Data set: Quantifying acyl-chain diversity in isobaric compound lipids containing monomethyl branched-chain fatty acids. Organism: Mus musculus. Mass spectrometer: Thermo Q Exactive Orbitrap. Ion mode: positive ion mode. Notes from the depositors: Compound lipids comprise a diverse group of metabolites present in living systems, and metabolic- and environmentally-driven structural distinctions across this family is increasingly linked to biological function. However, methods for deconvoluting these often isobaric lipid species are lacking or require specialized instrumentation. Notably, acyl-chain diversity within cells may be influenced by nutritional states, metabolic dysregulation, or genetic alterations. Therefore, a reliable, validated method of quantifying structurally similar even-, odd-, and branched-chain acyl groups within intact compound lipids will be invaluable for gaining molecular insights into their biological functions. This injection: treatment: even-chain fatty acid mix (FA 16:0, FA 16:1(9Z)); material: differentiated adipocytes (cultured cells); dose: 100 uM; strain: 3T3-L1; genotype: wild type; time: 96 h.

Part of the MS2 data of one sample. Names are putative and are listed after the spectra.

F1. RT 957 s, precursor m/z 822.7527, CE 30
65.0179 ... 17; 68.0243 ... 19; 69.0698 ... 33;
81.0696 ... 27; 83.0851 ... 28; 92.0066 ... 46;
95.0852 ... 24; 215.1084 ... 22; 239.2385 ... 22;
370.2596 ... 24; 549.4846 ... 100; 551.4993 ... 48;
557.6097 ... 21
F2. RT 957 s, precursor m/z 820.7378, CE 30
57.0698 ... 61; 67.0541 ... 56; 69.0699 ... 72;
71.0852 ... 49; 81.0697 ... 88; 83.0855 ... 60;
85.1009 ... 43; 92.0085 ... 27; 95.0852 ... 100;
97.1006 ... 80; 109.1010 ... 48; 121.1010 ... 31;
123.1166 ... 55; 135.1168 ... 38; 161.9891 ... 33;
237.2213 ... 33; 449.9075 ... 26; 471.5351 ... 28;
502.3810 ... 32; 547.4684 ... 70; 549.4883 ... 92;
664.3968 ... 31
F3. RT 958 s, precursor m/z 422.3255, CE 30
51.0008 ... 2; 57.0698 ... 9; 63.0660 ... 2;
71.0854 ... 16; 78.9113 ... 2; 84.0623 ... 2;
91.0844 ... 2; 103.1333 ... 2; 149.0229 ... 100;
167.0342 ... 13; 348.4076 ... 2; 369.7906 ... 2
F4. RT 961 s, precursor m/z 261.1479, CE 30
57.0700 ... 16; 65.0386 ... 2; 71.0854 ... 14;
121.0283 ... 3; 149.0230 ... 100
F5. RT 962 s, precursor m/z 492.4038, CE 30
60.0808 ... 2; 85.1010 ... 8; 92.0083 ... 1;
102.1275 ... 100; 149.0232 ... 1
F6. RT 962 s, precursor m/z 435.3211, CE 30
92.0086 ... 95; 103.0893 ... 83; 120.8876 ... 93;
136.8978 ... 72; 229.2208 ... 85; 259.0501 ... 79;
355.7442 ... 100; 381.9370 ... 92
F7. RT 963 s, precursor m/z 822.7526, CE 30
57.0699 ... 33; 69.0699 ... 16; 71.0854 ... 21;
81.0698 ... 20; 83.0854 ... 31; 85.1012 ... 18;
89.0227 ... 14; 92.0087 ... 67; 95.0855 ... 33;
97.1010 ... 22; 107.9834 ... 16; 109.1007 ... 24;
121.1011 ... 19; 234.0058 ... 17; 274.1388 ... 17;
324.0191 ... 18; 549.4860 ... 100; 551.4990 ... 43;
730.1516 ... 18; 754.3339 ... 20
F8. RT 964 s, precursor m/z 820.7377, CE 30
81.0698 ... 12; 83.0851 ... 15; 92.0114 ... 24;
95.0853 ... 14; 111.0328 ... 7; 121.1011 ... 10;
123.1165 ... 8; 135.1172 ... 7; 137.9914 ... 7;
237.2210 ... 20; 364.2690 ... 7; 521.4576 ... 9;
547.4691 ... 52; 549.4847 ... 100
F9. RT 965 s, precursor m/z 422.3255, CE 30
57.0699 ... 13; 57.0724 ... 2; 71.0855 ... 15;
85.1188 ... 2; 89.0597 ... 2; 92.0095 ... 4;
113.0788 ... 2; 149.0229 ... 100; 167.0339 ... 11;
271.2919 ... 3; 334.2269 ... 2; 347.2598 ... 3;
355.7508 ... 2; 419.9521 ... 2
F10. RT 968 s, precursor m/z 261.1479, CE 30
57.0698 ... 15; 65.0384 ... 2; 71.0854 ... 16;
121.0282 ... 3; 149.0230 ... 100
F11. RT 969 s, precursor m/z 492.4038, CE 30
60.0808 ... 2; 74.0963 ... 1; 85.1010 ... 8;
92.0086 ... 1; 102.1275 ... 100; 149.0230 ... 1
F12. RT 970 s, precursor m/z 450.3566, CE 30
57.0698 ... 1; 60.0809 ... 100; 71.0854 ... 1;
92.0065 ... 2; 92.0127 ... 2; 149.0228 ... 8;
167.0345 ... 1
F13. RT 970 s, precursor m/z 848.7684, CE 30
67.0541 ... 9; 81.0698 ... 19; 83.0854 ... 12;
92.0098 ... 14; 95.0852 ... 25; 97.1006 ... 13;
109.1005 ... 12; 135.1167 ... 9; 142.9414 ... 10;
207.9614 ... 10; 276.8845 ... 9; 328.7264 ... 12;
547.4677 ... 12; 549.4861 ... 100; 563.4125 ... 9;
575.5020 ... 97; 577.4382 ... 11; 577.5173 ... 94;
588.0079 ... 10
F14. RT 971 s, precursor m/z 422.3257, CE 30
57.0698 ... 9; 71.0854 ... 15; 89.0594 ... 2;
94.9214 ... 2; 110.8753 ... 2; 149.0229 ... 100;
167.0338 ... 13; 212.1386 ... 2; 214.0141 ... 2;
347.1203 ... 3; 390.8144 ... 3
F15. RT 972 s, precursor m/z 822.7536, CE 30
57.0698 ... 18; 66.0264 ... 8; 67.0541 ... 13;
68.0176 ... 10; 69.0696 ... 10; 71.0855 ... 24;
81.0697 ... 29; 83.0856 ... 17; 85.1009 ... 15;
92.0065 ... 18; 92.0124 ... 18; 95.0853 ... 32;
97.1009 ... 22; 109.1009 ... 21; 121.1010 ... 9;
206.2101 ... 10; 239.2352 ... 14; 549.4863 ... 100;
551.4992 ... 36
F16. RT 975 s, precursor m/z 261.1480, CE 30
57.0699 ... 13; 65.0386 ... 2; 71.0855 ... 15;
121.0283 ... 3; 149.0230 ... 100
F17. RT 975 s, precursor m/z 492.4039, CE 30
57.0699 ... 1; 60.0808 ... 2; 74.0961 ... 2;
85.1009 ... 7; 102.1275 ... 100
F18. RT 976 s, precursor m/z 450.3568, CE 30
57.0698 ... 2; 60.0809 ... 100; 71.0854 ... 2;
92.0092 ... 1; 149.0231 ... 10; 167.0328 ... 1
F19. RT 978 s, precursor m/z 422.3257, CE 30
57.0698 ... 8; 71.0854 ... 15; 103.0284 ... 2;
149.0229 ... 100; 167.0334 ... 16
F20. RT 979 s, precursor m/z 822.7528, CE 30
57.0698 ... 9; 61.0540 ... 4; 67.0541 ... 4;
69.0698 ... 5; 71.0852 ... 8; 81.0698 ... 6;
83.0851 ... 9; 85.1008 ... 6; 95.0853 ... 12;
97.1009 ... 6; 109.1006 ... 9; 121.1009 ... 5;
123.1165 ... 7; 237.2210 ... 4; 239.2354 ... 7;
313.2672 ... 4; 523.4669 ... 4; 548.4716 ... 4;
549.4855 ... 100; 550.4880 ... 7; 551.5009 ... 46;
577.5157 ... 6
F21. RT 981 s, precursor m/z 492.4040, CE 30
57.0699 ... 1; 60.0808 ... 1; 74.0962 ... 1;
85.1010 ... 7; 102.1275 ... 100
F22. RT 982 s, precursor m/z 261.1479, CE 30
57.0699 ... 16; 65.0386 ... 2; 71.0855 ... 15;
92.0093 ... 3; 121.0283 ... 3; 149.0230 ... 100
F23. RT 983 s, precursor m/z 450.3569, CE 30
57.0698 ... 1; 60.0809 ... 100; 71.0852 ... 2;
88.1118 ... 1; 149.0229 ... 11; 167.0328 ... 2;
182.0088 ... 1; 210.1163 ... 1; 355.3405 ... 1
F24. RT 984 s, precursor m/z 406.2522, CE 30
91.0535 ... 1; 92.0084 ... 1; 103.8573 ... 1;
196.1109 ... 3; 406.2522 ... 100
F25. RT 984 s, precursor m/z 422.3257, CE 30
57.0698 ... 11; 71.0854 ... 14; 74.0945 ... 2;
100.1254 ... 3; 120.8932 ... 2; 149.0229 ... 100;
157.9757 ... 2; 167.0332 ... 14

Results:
F1 (822.7527): triacylglycerol; TG 48:1; C51H96O6; [M+NH4]+.
Fragment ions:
  69.0698 C5H9+
  81.0696 C6H9+
  83.0851 C6H11+
  95.0852 C7H11+
  549.4846 C35H65O4+
F2 (820.7378): Lipid: TG 48:2 (C51H94O6, [M+NH4]+).
Fragment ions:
  57.0698 C4H9+
  67.0541 C5H7+
  69.0699 C5H9+
  71.0852 C5H11+
  81.0697 C6H9+
  83.0855 C6H11+
  85.1009 C6H13+
  95.0852 C7H11+
  97.1006 C7H13+
  109.1010 C8H13+
  121.1010 C9H13+
  123.1166 C9H15+
  135.1168 C10H15+
  237.2213 C16H29O+
F3 (422.3255): Ion C25H44NO4+, likely [M+NH4]+ of C25H40O4; structure open. (p = 0.94).
Fragment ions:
  57.0698 C4H9+
  71.0854 C5H11+
  149.0229 C8H5O3+
  167.0342 C8H7O4+
F4 (261.1479): Ion formula C16H21O3+; adduct and structure open.
Fragment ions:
  57.0700 C4H9+
  71.0854 C5H11+
  149.0230 C8H5O3+
F5 (492.4038): Ion formula probably C30H54NO4+. (p = 0.81).
Fragment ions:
  85.1010 C6H13+
F6 (435.3211): Not annotated.
F7 (822.7526): Level 3: TG 48:1 | C51H96O6 | [M+NH4]+.
Fragment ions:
  57.0699 C4H9+
  69.0699 C5H9+
  71.0854 C5H11+
  81.0698 C6H9+
  83.0854 C6H11+
  85.1012 C6H13+
  89.0227 C3H5O3+
  95.0855 C7H11+
  97.1010 C7H13+
  109.1007 C8H13+
  121.1011 C9H13+
  549.4860 C35H65O4+
F8 (820.7377): Lipid: TG 48:2 (C51H94O6, [M+NH4]+).
Fragment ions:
  81.0698 C6H9+
  83.0851 C6H11+
  95.0853 C7H11+
  121.1011 C9H13+
  123.1165 C9H15+
  135.1172 C10H15+
  237.2210 C16H29O+
  364.2690 C18H38NO6+
  547.4691 C35H63O4+
  549.4847 C35H65O4+
F9 (422.3255): Ion C25H44NO4+, likely [M+NH4]+ of C25H40O4; structure open. (p = 0.93).
Fragment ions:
  57.0699 C4H9+
  71.0855 C5H11+
  149.0229 C8H5O3+
  167.0339 C8H7O4+
F10 (261.1479): Ion formula C16H21O3+; adduct and structure open.
Fragment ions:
  57.0698 C4H9+
  71.0854 C5H11+
  149.0230 C8H5O3+
F11 (492.4038): Ion formula probably C30H54NO4+.
Fragment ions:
  85.1010 C6H13+
F12 (450.3566): Ion formula C27H48NO4+; adduct and structure open.
Fragment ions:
  60.0809 C3H10N+
  149.0228 C8H5O3+
F13 (848.7684): Level 3: TG 50:2 | C53H98O6 | [M+NH4]+.
Fragment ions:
  67.0541 C5H7+
  81.0698 C6H9+
  83.0854 C6H11+
  95.0852 C7H11+
  97.1006 C7H13+
  109.1005 C8H13+
  135.1167 C10H15+
  549.4861 C35H65O4+
  575.5020 C37H67O4+
  577.5173 C37H69O4+
F14 (422.3257): Ion C25H44NO4+, likely [M+NH4]+ of C25H40O4; structure open.
Fragment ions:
  57.0698 C4H9+
  71.0854 C5H11+
  149.0229 C8H5O3+
  167.0338 C8H7O4+
F15 (822.7536): Lipid: TG 48:1 (C51H96O6, [M+NH4]+).
Fragment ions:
  57.0698 C4H9+
  67.0541 C5H7+
  69.0696 C5H9+
  71.0855 C5H11+
  81.0697 C6H9+
  83.0856 C6H11+
  85.1009 C6H13+
  95.0853 C7H11+
  97.1009 C7H13+
  109.1009 C8H13+
  121.1010 C9H13+
  549.4863 C35H65O4+
F16 (261.1480): Ion formula C16H21O3+; adduct and structure open. Class: Benzene and substituted derivatives.
Fragment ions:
  57.0699 C4H9+
  71.0855 C5H11+
  149.0230 C8H5O3+
F17 (492.4039): Ion formula probably C30H54NO4+. (p = 0.81).
Fragment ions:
  85.1009 C6H13+
F18 (450.3568): Ion formula C27H48NO4+; adduct and structure open.
Fragment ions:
  60.0809 C3H10N+
  149.0231 C8H5O3+
F19 (422.3257): Ion C25H44NO4+, likely [M+NH4]+ of C25H40O4; structure open. (p = 0.94).
Fragment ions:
  57.0698 C4H9+
  71.0854 C5H11+
  149.0229 C8H5O3+
  167.0334 C8H7O4+
F20 (822.7528): [M+NH4]+ of TG 48:1, C51H96O6 (rule-based lipid annotation).
Fragment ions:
  57.0698 C4H9+
  67.0541 C5H7+
  69.0698 C5H9+
  71.0852 C5H11+
  81.0698 C6H9+
  83.0851 C6H11+
  85.1008 C6H13+
  95.0853 C7H11+
  97.1009 C7H13+
  109.1006 C8H13+
  121.1009 C9H13+
  123.1165 C9H15+
  239.2354 C16H31O+
  549.4855 C35H65O4+
  551.5009 C35H67O4+
  577.5157 C37H69O4+
F21 (492.4040): Ion formula probably C30H54NO4+. (p = 0.81).
Fragment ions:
  85.1010 C6H13+
F22 (261.1479): Ion formula C16H21O3+; adduct and structure open.
Fragment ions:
  57.0699 C4H9+
  71.0855 C5H11+
  149.0230 C8H5O3+
F23 (450.3569): Ion formula C27H48NO4+; adduct and structure open. (p = 0.97).
Fragment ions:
  60.0809 C3H10N+
  149.0229 C8H5O3+
F24 (406.2522): diAMS, CC(C)(c1ccccc1)c1ccc(Nc2ccc(C(C)(C)c3ccccc3)cc2)cc1; C30H31N, [M+H]+. No standard was run.
Fragment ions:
  91.0535 C7H7+
  196.1109 C14H14N+
  406.2522 precursor
Possible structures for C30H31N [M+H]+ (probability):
  diAMS, CC(C)(c1ccccc1)c1ccc(Nc2ccc(C(C)(C)c3ccccc3)cc2)cc1: 0.90
  other: 0.10
F25 (422.3257): Ion C25H44NO4+, likely [M+NH4]+ of C25H40O4; structure open. (p = 0.94).
Fragment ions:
  57.0698 C4H9+
  71.0854 C5H11+
  149.0229 C8H5O3+
  167.0332 C8H7O4+
